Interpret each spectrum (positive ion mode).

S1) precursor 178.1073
56.0500 : 100 [C3H6N+ loss of C4H10O4]
56.9652 : 12
74.0239 : 18 [C2H4NO2+ loss of C5H12O2]
74.0603 : 39 [C3H8NO+ loss of C4H8O3]
84.0445 : 12 [C4H6NO+ loss of C3H10O3]
84.9598 : 34
102.0550 : 92 [C4H8NO2+ loss of C3H8O2]
116.0706 : 24 [C5H10NO2+ loss of C2H6O2]
131.0188 : 9
132.1019 : 68 [C6H14NO2+ loss of CH2O2]
133.0170 : 11
149.0122 : 17
161.0121 : 12
178.1074 : 25 [C7H16NO4+ precursor]
Interpretation: C7H16NO4+; most likely C7H15NO4 as [M+H]+. No structure assigned. Eluted at 0.4 min.
Ranked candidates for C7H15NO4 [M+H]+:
- 2-amino-4-(2-methoxyethoxy)butanoic acid, COCCOCCC(N)C(=O)O, p=0.41
- something else, p=0.59

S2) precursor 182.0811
56.9652 : 3
75.0442 : 5
91.0542 : 8 [C7H7+ loss of C2H5NO3]
95.0491 : 3 [C6H7O+ loss of C3H5NO2]
105.9629 : 11
119.0491 : 25 [C8H7O+ loss of CH5NO2]
123.0440 : 40 [C7H7O2+ loss of C2H5NO]
136.0757 : 100 [C8H10NO+ loss of CH2O2]
137.0791 : 5
147.0440 : 20 [C9H7O2+ loss of H2O + NH3]
154.0349 : 2
165.0546 : 38 [C9H9O3+ loss of NH3]
166.0581 : 2
182.0808 : 3 [C9H12NO3+ precursor]
Interpretation: Neutral formula C9H11NO3 ([M+H]+); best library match Tyrosine, SMILES c1cc(O)ccc1CC(N)C(=O)O. Eluted at 0.3 min.

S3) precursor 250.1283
84.0808 : 12 [C5H10N+ loss of C5H10O6]
86.0601 : 8 [C4H8NO+ loss of C6H12O5]
87.0441 : 13 [C4H7O2+ loss of C6H13NO4]
95.0491 : 6 [C6H7O+ loss of C4H13NO5]
98.0600 : 8 [C5H8NO+ loss of C5H12O5]
98.9753 : 9
111.0440 : 11 [C6H7O2+ loss of C4H13NO4]
116.0705 : 6 [C5H10NO2+ loss of C5H10O4]
128.0705 : 12 [C6H10NO2+ loss of C4H10O4]
178.0863 : 9 [C10H12NO2+ loss of H8O4]
196.0967 : 23 [C10H14NO3+ loss of 3 H2O]
214.1073 : 36 [C10H16NO4+ loss of 2 H2O]
232.1179 : 100 [C10H18NO5+ loss of H2O]
250.1282 : 9 [C10H20NO6+ precursor]
Interpretation: C10H20NO6+; most likely C10H19NO6 as [M+H]+. No structure assigned. Eluted at 0.3 min.

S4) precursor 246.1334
72.0810 : 30 [C4H10N+ loss of C7H10O5]
84.0445 : 12 [C4H6NO+ loss of C7H14O4]
84.0809 : 20 [C5H10N+ loss of C6H10O5]
116.0706 : 9 [C5H10NO2+ loss of C6H10O3]
126.0550 : 19 [C6H8NO2+ loss of C5H12O3]
126.0913 : 21 [C7H12NO+ loss of C4H8O4]
138.0549 : 20
145.0734 : 24
168.0655 : 9 [C8H10NO3+ loss of C3H10O2]
182.1174 : 18 [C10H16NO2+ loss of CH2O2 + H2O]
200.1280 : 100 [C10H18NO3+ loss of CH2O2]
218.1388 : 16 [C10H20NO4+ loss of CO]
228.1230 : 63 [C11H18NO4+ loss of H2O]
246.1334 : 32 [C11H20NO5+ precursor]
Interpretation: Composition C11H20NO5+; not identified further. Eluted at 0.3 min.

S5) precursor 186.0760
55.9349 : 14
84.0445 : 37 [C4H6NO+ loss of C4H6O3]
84.9597 : 33
98.0600 : 13 [C5H8NO+ loss of C3H4O3]
113.9636 : 10
123.9453 : 12
124.0393 : 13 [C6H6NO2+ loss of C2H6O2]
126.0549 : 100 [C6H8NO2+ loss of C2H4O2]
128.9507 : 11
140.1432 : 10
144.0655 : 26 [C6H10NO3+ loss of C2H2O]
163.9404 : 16
181.9507 : 11
186.0761 : 12 [C8H12NO4+ precursor]
Interpretation: Composition C8H12NO4+; not identified further. Eluted at 0.1 min.
Ranked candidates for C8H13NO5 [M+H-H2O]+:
- CC(=O)NC1C2OCC(O2)C(O)C1O, p=0.17
- something else, p=0.83

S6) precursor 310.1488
83.0492 : 4
99.0440 : 4 [C5H7O2+]
110.0600 : 5 [C6H8NO+]
128.0705 : 39 [C6H10NO2+ loss of C6H14O6]
146.0811 : 11 [C6H12NO3+ loss of C6H12O5]
158.0812 : 22 [C7H12NO3+ loss of C5H12O5]
176.0706 : 11 [C10H10NO2+ loss of C2H14O6]
200.0917 : 5 [C9H14NO4+ loss of C3H10O4]
238.1073 : 12 [C12H16NO4+ loss of H8O4]
256.1177 : 21 [C12H18NO5+ loss of 3 H2O]
274.1281 : 100 [C12H20NO6+ loss of 2 H2O]
275.1313 : 7
292.1385 : 20 [C12H22NO7+ loss of H2O]
310.1488 : 19 [C12H24NO8+ precursor]
Interpretation: Composition C12H24NO8+; not identified further. Eluted at 0.3 min.

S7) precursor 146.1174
57.0340 : 18 [C3H5O+ loss of C4H11NO]
60.0448 : 21 [C2H6NO+ loss of C5H10O]
60.0812 : 37 [C3H10N+ loss of C4H6O2]
72.0447 : 41 [C3H6NO+ loss of C4H10O]
74.0603 : 13 [C3H8NO+ loss of C4H8O]
84.0809 : 100 [C5H10N+ loss of C2H6O2]
86.0601 : 12 [C4H8NO+ loss of C3H8O]
86.0965 : 30 [C5H12N+ loss of C2H4O2]
87.0441 : 78 [C4H7O2+ loss of C3H9N]
99.0441 : 40
128.0706 : 16
128.1070 : 23 [C7H14NO+ loss of H2O]
130.0863 : 36 [C6H12NO2+ loss of CH4]
146.1176 : 79 [C7H16NO2+ precursor]
Interpretation: Composition C7H16NO2+; not identified further. Eluted at 0.3 min.

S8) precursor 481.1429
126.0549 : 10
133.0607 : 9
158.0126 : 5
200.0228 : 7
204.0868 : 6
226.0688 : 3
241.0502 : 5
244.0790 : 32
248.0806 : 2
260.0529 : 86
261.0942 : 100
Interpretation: No annotation. Eluted at 0.3 min.

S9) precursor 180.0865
60.0448 : 7 [C2H6NO+ loss of C4H8O4]
69.0338 : 4 [C4H5O+ loss of C2H9NO4]
72.0446 : 11 [C3H6NO+ loss of C3H8O4]
84.0445 : 9 [C4H6NO+ loss of C2H8O4]
85.0285 : 13 [C4H5O2+ loss of C2H9NO3]
96.0444 : 100 [C5H6NO+ loss of CH8O4]
97.0284 : 19 [C5H5O2+ loss of CH9NO3]
98.0600 : 3 [C5H8NO+ loss of CH6O4]
115.0389 : 7 [C5H7O3+ loss of CH7NO2]
126.0550 : 5 [C6H8NO2+ loss of 3 H2O]
127.0390 : 7 [C6H7O3+ loss of 2 H2O + NH3]
144.0655 : 68 [C6H10NO3+ loss of 2 H2O]
145.0496 : 11 [C6H9O4+ loss of H2O + NH3]
162.0761 : 75 [C6H12NO4+ loss of H2O]
Interpretation: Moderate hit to Glucosamine, NC1C(O)OC(CO)C(O)C1O; C6H13NO5 as [M+H]+. The formula is firmer than the structure. The isomer 2-amino-3,4,5,6-tetrahydroxyhexanal (NC(C=O)C(O)C(O)C(O)CO) fits about as well. Eluted at 0.2 min.

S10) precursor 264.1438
72.0810 : 19 [C4H10N+ loss of C7H12O6]
84.0808 : 8 [C5H10N+ loss of C6H12O6]
126.0913 : 12 [C7H12NO+ loss of C4H10O5]
130.0862 : 5 [C6H12NO2+ loss of C5H10O4]
138.0549 : 4 [C7H8NO2+ loss of C4H14O4]
145.0733 : 16
164.1070 : 7 [C10H14NO+ loss of CH8O5]
182.1176 : 14 [C10H16NO2+ loss of CH6O4]
200.1281 : 100 [C10H18NO3+ loss of CH2O2 + H2O]
201.1315 : 5
210.1124 : 5 [C11H16NO3+ loss of 3 H2O]
218.1388 : 29 [C10H20NO4+ loss of CH2O2]
228.1231 : 75 [C11H18NO4+ loss of 2 H2O]
246.1335 : 97 [C11H20NO5+ loss of H2O]
Interpretation: C11H22NO6+; most likely C11H21NO6 as [M+H]+. No structure assigned. Eluted at 0.4 min.
Ranked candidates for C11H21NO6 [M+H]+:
- CC(C)CC(NCC(=O)C(O)C(O)CO)C(=O)O, p=0.19
- CC(C)CC(NCC1(O)OCC(O)C1O)C(=O)O (in silico), p=0.11
- CCC(C)C(NCC(=O)C(O)C(O)CO)C(=O)O, p=0.04
- something else, p=0.66

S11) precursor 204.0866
60.0448 : 23 [C2H6NO+ loss of C6H8O4]
84.0445 : 33 [C4H6NO+ loss of C4H8O4]
85.0285 : 26 [C4H5O2+ loss of C4H9NO3]
86.0965 : 13 [C5H12N+ loss of C3H2O5]
96.0444 : 11 [C5H6NO+ loss of C3H8O4]
98.0600 : 16 [C5H8NO+ loss of C3H6O4]
116.0706 : 12 [C5H10NO2+ loss of C3H4O3]
117.0546 : 8 [C5H9O3+ loss of C3H5NO2]
118.0862 : 9 [C5H12NO2+ loss of C3H2O3]
126.0549 : 61 [C6H8NO2+ loss of C2H6O3]
138.0549 : 100 [C7H8NO2+ loss of CH6O3]
144.0655 : 33 [C6H10NO3+ loss of C2H4O2]
158.1176 : 17
168.0655 : 11 [C8H10NO3+ loss of 2 H2O]
Interpretation: Composition C8H14NO5+; not identified further. Likely class: Organooxygen compounds. Eluted at 0.4 min.

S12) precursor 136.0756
56.9652 : 4
70.0655 : 5 [C4H8N+ loss of C4H2O]
84.0151 : 2
87.0998 : 5
91.0542 : 100 [C7H7+ loss of CH3NO]
92.0576 : 4
94.0400 : 2
107.0491 : 2
109.0648 : 3
118.0652 : 4
119.0492 : 57 [C8H7O+ loss of NH3]
120.0526 : 2
131.0188 : 4
136.0757 : 59 [C8H10NO+ precursor]
Interpretation: Composition C8H10NO+; not identified further. May be an in-source fragment. Eluted at 0.4 min.

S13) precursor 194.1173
58.0656 : 15 [C3H8N+ loss of C8H8O2]
84.9598 : 4
89.0597 : 16
98.0600 : 18 [C5H8NO+ loss of C6H8O]
98.0964 : 3 [C6H12N+ loss of C5H4O2]
133.0860 : 4
135.0440 : 53 [C8H7O2+ loss of C3H9N]
149.0119 : 6
152.0708 : 6 [C8H10NO2+ loss of C3H6]
153.0272 : 9
168.9743 : 3
171.0378 : 11
191.9414 : 8
194.1175 : 100 [C11H16NO2+ precursor]
Interpretation: Composition C11H16NO2+; not identified further. Eluted at 0.1 min.
Ranked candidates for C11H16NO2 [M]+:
- C[N+](C)(C)CC(=O)c1ccc(O)cc1 (in silico), p=0.06
- (4-carboxyphenyl)methyl-trimethylazanium, C[N+](C)(C)Cc1ccc(C(=O)O)cc1, p=0.04
- something else, p=0.90

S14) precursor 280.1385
72.0810 : 25 [C4H10N+]
84.0809 : 10 [C5H10N+ loss of C6H12O7]
85.0285 : 7 [C4H5O2+ loss of C7H17NO5]
118.0862 : 21 [C5H12NO2+ loss of C6H10O5]
130.0863 : 19 [C6H12NO2+ loss of C5H10O5]
136.0618 : 13
138.0550 : 8
150.0914 : 19 [C9H12NO+ loss of C2H10O6]
196.0968 : 50 [C10H14NO3+ loss of CH8O4]
198.1125 : 10 [C10H16NO3+ loss of CH6O4]
216.1233 : 66 [C10H18NO4+ loss of CH2O2 + H2O]
234.1336 : 16 [C10H20NO5+ loss of CH2O2]
244.1179 : 59 [C11H18NO5+ loss of 2 H2O]
262.1284 : 100 [C11H20NO6+ loss of H2O]
Interpretation: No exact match. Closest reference: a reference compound, CC(C)(C)C(N)C(=O)OCC(=O)C(O)C(O)C(O)CO ([M+H]+ 294.1547), shifted by -14.0157 (-CH2). Formula C11H21NO7, [M+H]+. The link is tentative. Eluted at 0.3 min.

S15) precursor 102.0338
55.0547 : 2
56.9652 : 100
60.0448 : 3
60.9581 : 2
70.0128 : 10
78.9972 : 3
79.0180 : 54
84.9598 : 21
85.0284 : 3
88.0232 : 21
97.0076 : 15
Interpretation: Not annotated. Eluted at 0.1 min.

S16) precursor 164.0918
57.0339 : 14 [C3H5O+ loss of C3H9NO3]
72.0446 : 36 [C3H6NO+ loss of C3H8O3]
74.0239 : 21 [C2H4NO2+ loss of C4H10O2]
75.0442 : 27 [C3H7O2+ loss of C3H7NO2]
82.0652 : 25 [C5H8N+ loss of CH6O4]
83.0492 : 16 [C5H7O+ loss of CH7NO3]
99.0440 : 37 [C5H7O2+ loss of CH7NO2]
100.0756 : 41 [C5H10NO+ loss of CH2O2 + H2O]
101.0597 : 20 [C5H9O2+ loss of CH5NO2]
118.0862 : 17 [C5H12NO2+ loss of CH2O2]
123.0440 : 11
128.0705 : 26 [C6H10NO2+ loss of 2 H2O]
146.0811 : 100 [C6H12NO3+ loss of H2O]
164.0918 : 18 [C6H14NO4+ precursor]
Interpretation: C6H14NO4+; most likely C6H13NO4 as [M+H]+. No structure assigned. Eluted at 0.3 min.

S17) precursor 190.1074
72.0810 : 32 [C4H10N+ loss of C4H6O4]
74.0603 : 34 [C3H8NO+ loss of C5H8O3]
84.0809 : 100 [C5H10N+ loss of C3H6O4]
86.0601 : 37 [C4H8NO+ loss of C4H8O3]
98.0600 : 30 [C5H8NO+ loss of C3H8O3]
105.9630 : 96
126.0914 : 38 [C7H12NO+ loss of CH2O2 + H2O]
128.0706 : 55 [C6H10NO2+ loss of C2H6O2]
129.1022 : 41
130.0863 : 56 [C6H12NO2+ loss of C2H4O2]
149.9529 : 24
167.9635 : 18
172.0968 : 69 [C8H14NO3+ loss of H2O]
190.1075 : 56 [C8H16NO4+ precursor]
Interpretation: Composition C8H16NO4+; not identified further. Eluted at 0.3 min.

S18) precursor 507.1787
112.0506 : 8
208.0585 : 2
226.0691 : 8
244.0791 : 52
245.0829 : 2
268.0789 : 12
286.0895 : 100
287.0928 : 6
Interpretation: Not annotated. Eluted at 0.3 min.

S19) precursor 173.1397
70.0654 : 3
72.0446 : 6
72.0810 : 9
86.0965 : 9
97.0760 : 4
113.1073 : 42 [C6H13N2+ loss of CH4N2O]
114.0913 : 100 [C6H12NO+ loss of CH5N3]
115.0866 : 16 [C5H11N2O+ loss of C2H6N2]
115.0947 : 4
116.0706 : 3
128.1070 : 18
131.1179 : 7 [C6H15N2O+ loss of CH2N2]
156.1132 : 55 [C7H14N3O+ loss of NH3]
173.1397 : 64 [C7H17N4O+ precursor]
Interpretation: C7H16N4O, [M+H]+: Acetylagmatine or an isomer (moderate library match). CC(=O)NCCCCN=C(N)N. Eluted at 0.4 min.

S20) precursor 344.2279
84.9598 : 4
87.0441 : 3
89.0597 : 100 [C4H9O2+]
133.0859 : 68
176.9383 : 3
177.1124 : 15 [C8H17O4+ loss of C6H17NO4]
221.1382 : 3
232.9281 : 16
250.9385 : 10
283.1746 : 3
285.8746 : 3
315.8857 : 5
327.2010 : 26 [C14H31O8+ loss of NH3]
Interpretation: Best structure, with high confidence: heptaethylene glycol, OCCOCCOCCOCCOCCOCCOCCO (C14H30O8, [M+NH4]+). Eluted at 0.2 min.
Ranked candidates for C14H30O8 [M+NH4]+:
- heptaethylene glycol, OCCOCCOCCOCCOCCOCCOCCO, p=0.94
- something else, p=0.06

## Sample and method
Organism: Homo sapiens
MS platform: Q Exactive
Study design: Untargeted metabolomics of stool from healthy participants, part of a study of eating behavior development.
Clinical group: healthy
Extract: ethanol-water (9:1)
Method: C18 RP-UHPLC, Q Exactive, positive mode
Material: stool
Project: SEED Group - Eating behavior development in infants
